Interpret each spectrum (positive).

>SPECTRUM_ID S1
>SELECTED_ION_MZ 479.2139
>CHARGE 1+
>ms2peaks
60.053(4)
70.066(6) = C4H8N+
116.071(28) = C5H10NO2+
136.076(100) = C8H10NO+
140.069(6)
173.092(42) = C7H13N2O3+
201.087(32) = C8H13N2O4+
205.992(4)
299.138(6) = C17H19N2O3+
451.404(4)
Call: Likely formula C22H30N4O8 ([M+H]+, ion C22H31N4O8+). (p = 0.96). Retention 2.2 min.

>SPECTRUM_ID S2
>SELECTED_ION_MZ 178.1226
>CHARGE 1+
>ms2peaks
55.935(5)
58.066(19) = C3H8N+
88.022(4)
91.054(12) = C7H7+ (loss of C4H9NO)
119.049(51) = C8H7O+ (loss of C3H9N)
128.951(14)
131.974(7)
146.962(7)
155.975(9)
178.123(100) = C11H16NO+ precursor
Call: The ion is C11H16NO+. (p = 1.00). Retention 2.3 min.
Candidates for C11H16NO [M]+, with the chance of each: (2-formylphenyl)methyl-trimethylazanium, C[N+](C)(C)Cc1ccccc1C=O, p=28% | trimethyl(phenacyl)azanium, C[N+](C)(C)CC(=O)c1ccccc1, p=17% | (3-formylphenyl)methyl-trimethylazanium, C[N+](C)(C)Cc1cccc(C=O)c1, p=11% | (4-formylphenyl)methyl-trimethylazanium, C[N+](C)(C)Cc1ccc(C=O)cc1, p=7% | none of these, p=37%

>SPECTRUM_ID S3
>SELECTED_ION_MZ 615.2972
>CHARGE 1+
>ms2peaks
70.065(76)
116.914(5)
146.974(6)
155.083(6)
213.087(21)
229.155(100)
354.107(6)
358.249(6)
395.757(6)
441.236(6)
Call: No confident match or formula. Retention 2.5 min.

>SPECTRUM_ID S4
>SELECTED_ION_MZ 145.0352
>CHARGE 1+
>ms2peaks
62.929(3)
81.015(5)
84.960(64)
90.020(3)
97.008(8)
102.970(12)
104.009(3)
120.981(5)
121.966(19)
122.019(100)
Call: No confident match or formula. Retention 2.6 min.

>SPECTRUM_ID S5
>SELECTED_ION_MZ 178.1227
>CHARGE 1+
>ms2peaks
55.935(2)
58.066(22) = C3H8N+
88.022(4)
91.054(12) = C7H7+ (loss of C4H9NO)
119.049(53) = C8H7O+ (loss of C3H9N)
128.951(10)
131.974(7)
146.961(4)
155.975(11)
178.123(100) = C11H16NO+ precursor
Call: The ion is C11H16NO+. (p = 1.00). Retention 2.6 min.
Candidates for C11H16NO [M]+, with the chance of each: (2-formylphenyl)methyl-trimethylazanium, C[N+](C)(C)Cc1ccccc1C=O, p=28% | trimethyl(phenacyl)azanium, C[N+](C)(C)CC(=O)c1ccccc1, p=17% | (3-formylphenyl)methyl-trimethylazanium, C[N+](C)(C)Cc1cccc(C=O)c1, p=11% | (4-formylphenyl)methyl-trimethylazanium, C[N+](C)(C)Cc1ccc(C=O)cc1, p=7% | none of these, p=37%

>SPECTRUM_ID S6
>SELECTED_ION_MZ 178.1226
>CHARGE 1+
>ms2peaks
58.066(18) = C3H8N+
88.022(5)
91.054(10) = C7H7+ (loss of C4H9NO)
119.049(40) = C8H7O+ (loss of C3H9N)
128.951(9)
131.974(5)
135.946(3)
146.961(6)
155.975(7)
178.123(100) = C11H16NO+ precursor
Call: The ion is C11H16NO+. (p = 1.00). Retention 2.8 min.
Candidates for C11H16NO [M]+, with the chance of each: (2-formylphenyl)methyl-trimethylazanium, C[N+](C)(C)Cc1ccccc1C=O, p=28% | trimethyl(phenacyl)azanium, C[N+](C)(C)CC(=O)c1ccccc1, p=17% | (3-formylphenyl)methyl-trimethylazanium, C[N+](C)(C)Cc1cccc(C=O)c1, p=11% | (4-formylphenyl)methyl-trimethylazanium, C[N+](C)(C)Cc1ccc(C=O)cc1, p=7% | none of these, p=37%

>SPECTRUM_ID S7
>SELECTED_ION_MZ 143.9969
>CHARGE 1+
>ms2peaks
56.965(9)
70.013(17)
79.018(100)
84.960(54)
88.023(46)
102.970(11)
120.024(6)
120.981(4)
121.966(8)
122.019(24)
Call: Unassigned. Retention 3.0 min.

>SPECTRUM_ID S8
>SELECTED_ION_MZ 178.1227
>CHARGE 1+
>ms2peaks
58.066(21) = C3H8N+
88.022(4)
91.054(12) = C7H7+ (loss of C4H9NO)
119.049(44) = C8H7O+ (loss of C3H9N)
128.951(9)
131.974(7)
146.961(5)
149.985(2)
155.974(9)
178.123(100) = C11H16NO+ precursor
Call: The ion is C11H16NO+. (p = 1.00). Retention 3.0 min.
Candidates for C11H16NO [M]+, with the chance of each: (2-formylphenyl)methyl-trimethylazanium, C[N+](C)(C)Cc1ccccc1C=O, p=28% | trimethyl(phenacyl)azanium, C[N+](C)(C)CC(=O)c1ccccc1, p=17% | (3-formylphenyl)methyl-trimethylazanium, C[N+](C)(C)Cc1cccc(C=O)c1, p=11% | (4-formylphenyl)methyl-trimethylazanium, C[N+](C)(C)Cc1ccc(C=O)cc1, p=7% | none of these, p=37%

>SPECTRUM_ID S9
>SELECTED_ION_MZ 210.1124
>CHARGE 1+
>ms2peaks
84.960(7)
95.085(6) = C7H11+
123.080(7) = C8H11O+ (loss of C3H5NO2)
124.076(100) = C7H10NO+ (loss of C4H6O2)
144.961(6)
164.107(20) = C10H14NO+ (loss of CH2O2)
165.091(8) = C10H13O2+ (loss of CH3NO)
186.965(4)
192.102(13) = C11H14NO2+ (loss of H2O)
210.113(34) = C11H16NO3+ precursor
Call: Likely formula C11H15NO3 ([M+H]+, ion C11H16NO3+). (p = 0.77). Retention 3.0 min.

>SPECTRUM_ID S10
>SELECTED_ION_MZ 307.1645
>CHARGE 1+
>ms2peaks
102.037(4)
126.091(5) = C7H12NO+
136.076(13) = C8H10NO+
138.091(27) = C8H12NO+
152.071(16) = C8H10NO2+
164.071(100) = C9H10NO2+
165.075(5)
170.081(5) = C8H12NO3+
182.081(27) = C9H12NO3+
307.164(4) = C16H23N2O4+ precursor
Call: The ion is C16H23N2O4+. (p = 0.99). Retention 3.0 min.

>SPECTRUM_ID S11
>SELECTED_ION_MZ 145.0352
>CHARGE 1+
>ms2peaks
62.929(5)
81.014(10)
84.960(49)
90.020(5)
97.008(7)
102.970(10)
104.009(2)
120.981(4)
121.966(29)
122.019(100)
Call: Unknown. Retention 3.1 min.

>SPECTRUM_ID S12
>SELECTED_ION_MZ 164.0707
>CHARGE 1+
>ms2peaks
80.945(6)
100.024(9)
116.966(16)
118.035(4)
136.076(100) = C8H10NO+ (loss of CO)
139.982(38)
140.030(11)
140.982(7)
141.979(7)
164.071(28) = C9H10NO2+ precursor
Call: The ion is C9H10NO2+. This ion alone may not settle the call. (p = 0.93). Retention 3.1 min.

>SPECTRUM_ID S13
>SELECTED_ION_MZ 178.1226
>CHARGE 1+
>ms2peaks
55.935(2)
58.066(22) = C3H8N+
88.022(5)
91.054(10) = C7H7+ (loss of C4H9NO)
119.049(48) = C8H7O+ (loss of C3H9N)
128.951(8)
131.974(6)
146.961(6)
155.974(10)
178.123(100) = C11H16NO+ precursor
Call: The ion is C11H16NO+. (p = 1.00). Retention 3.2 min.
Candidates for C11H16NO [M]+, with the chance of each: (2-formylphenyl)methyl-trimethylazanium, C[N+](C)(C)Cc1ccccc1C=O, p=28% | trimethyl(phenacyl)azanium, C[N+](C)(C)CC(=O)c1ccccc1, p=17% | (3-formylphenyl)methyl-trimethylazanium, C[N+](C)(C)Cc1cccc(C=O)c1, p=11% | (4-formylphenyl)methyl-trimethylazanium, C[N+](C)(C)Cc1ccc(C=O)cc1, p=7% | none of these, p=37%

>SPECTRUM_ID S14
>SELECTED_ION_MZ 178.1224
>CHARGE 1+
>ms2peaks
58.066(17) = C3H8N+
88.022(6)
91.054(13) = C7H7+ (loss of C4H9NO)
119.049(53) = C8H7O+ (loss of C3H9N)
128.951(7)
131.975(2)
146.961(4)
155.974(10)
161.060(2)
178.123(100) = C11H16NO+ precursor
Call: The ion is C11H16NO+. (p = 1.00). Retention 3.4 min.
Candidates for C11H16NO [M]+, with the chance of each: (2-formylphenyl)methyl-trimethylazanium, C[N+](C)(C)Cc1ccccc1C=O, p=28% | trimethyl(phenacyl)azanium, C[N+](C)(C)CC(=O)c1ccccc1, p=17% | (3-formylphenyl)methyl-trimethylazanium, C[N+](C)(C)Cc1cccc(C=O)c1, p=11% | (4-formylphenyl)methyl-trimethylazanium, C[N+](C)(C)Cc1ccc(C=O)cc1, p=7% | none of these, p=37%

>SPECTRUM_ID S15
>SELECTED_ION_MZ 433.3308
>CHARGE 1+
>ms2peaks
81.070(17) = C6H9+
85.065(23)
109.101(16) = C8H13+
159.117(24) = C12H15+
253.195(20)
255.210(57) = C19H27+
271.205(25) = C19H27O+
283.242(24) = C21H31+
397.309(17) = C27H41O2+ (loss of 2 H2O)
433.331(100) = C27H45O4+ precursor
Call: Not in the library, but it fragments like 24-oxocholesterol (LMST01010133) (CC(C)C(=O)CCC(C)C1CCC2C3CC=C4CC(O)CCC4(C)C3CCC12C) offset by +31.9898 = +O2. 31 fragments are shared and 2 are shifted. Likely C27H44O4, observed as [M+H]+. The formula is firmer than the structure. Retention 3.6 min.

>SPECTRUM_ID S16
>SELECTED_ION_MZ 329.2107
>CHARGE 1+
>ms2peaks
109.101(24) = C8H13+
121.101(29) = C9H13+
145.101(29) = C11H13+
147.117(47) = C11H15+
159.117(33) = C12H15+
233.117(25) = C14H17O3+ (loss of C7H12)
253.195(73) = C19H25+ (loss of C2H4O3)
254.203(97) = C19H26+•
311.199(35)
329.211(100) = C21H29O3+ precursor
Call: The ion is C21H29O3+. Likely class: Steroids and steroid derivatives. (p = 1.00). Retention 3.6 min.

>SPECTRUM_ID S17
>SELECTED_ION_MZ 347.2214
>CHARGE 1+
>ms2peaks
147.117(28) = C11H15+
231.138(100) = C15H19O2+
232.141(40)
253.195(46) = C19H25+ (loss of C2H6O4)
254.202(43) = C19H26+•
311.131(69)
311.199(25) = C21H27O2+ (loss of 2 H2O)
312.134(35)
329.211(68) = C21H29O3+ (loss of H2O)
347.224(32) = C21H31O4+ precursor
Call: The ion is C21H31O4+. (p = 0.99). Retention 3.6 min.
Candidates, with the chance of each: Tetrahydrocortisone, CC12CCC(O)CC1CCC1C2C(=O)CC2(C)C1CCC2(O)C(=O)CO as [M+H-H2O]+, p=12% | CC12CCC(O)CC1=CCC1C2CCC2(C)C1CC1OC12C(=O)CO as [M+H]+, p=12% | COC(=O)OC1CCC2(C)C(=CCC3C4CCC(=O)C4(C)CCC32)C1 as [M+H]+, p=5% | 21-hydroxy-5beta-pregnane-3,11,20-trione, CC12CC(=O)C3C(CCC4CC(=O)CCC43C)C1CCC2C(=O)CO as [M+H]+, p=4% | CC1OC(=O)C23CCC4C(CC=C5CC(O)CCC54C)C2(O)CCC13 as [M+H]+, p=3% | none of these, p=64%

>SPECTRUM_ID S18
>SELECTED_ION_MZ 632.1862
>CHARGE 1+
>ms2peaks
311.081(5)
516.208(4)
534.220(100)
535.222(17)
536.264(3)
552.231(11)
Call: No confident match or formula. Retention 3.6 min.

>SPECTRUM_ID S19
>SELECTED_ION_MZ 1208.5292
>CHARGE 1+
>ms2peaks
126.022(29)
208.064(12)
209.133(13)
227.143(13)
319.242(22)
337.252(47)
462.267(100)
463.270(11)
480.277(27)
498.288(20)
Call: Unassigned. Retention 3.7 min.

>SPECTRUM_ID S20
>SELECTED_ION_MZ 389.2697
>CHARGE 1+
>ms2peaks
93.070(40) = C7H9+
95.086(42) = C7H11+
107.085(40) = C8H11+
126.022(44)
133.101(40) = C10H13+
159.117(46) = C12H15+
179.106(77) = C11H15O2+
329.247(40) = C22H33O2+ (loss of C2H4O2)
353.248(100) = C24H33O2+ (loss of 2 H2O)
371.260(55)
Call: The ion is C24H37O4+. Likely class: Steroids and steroid derivatives. (p = 0.92). Retention 3.8 min.

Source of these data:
Species: Mus musculus
MS platform: Q Exactive
Preparation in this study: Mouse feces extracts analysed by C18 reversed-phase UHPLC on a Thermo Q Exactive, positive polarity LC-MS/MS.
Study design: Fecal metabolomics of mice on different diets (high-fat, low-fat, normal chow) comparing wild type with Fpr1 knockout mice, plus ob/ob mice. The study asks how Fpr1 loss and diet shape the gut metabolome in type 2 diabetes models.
Material: feces
Medium: high-fat diet
Dataset: SEED - Fpr1
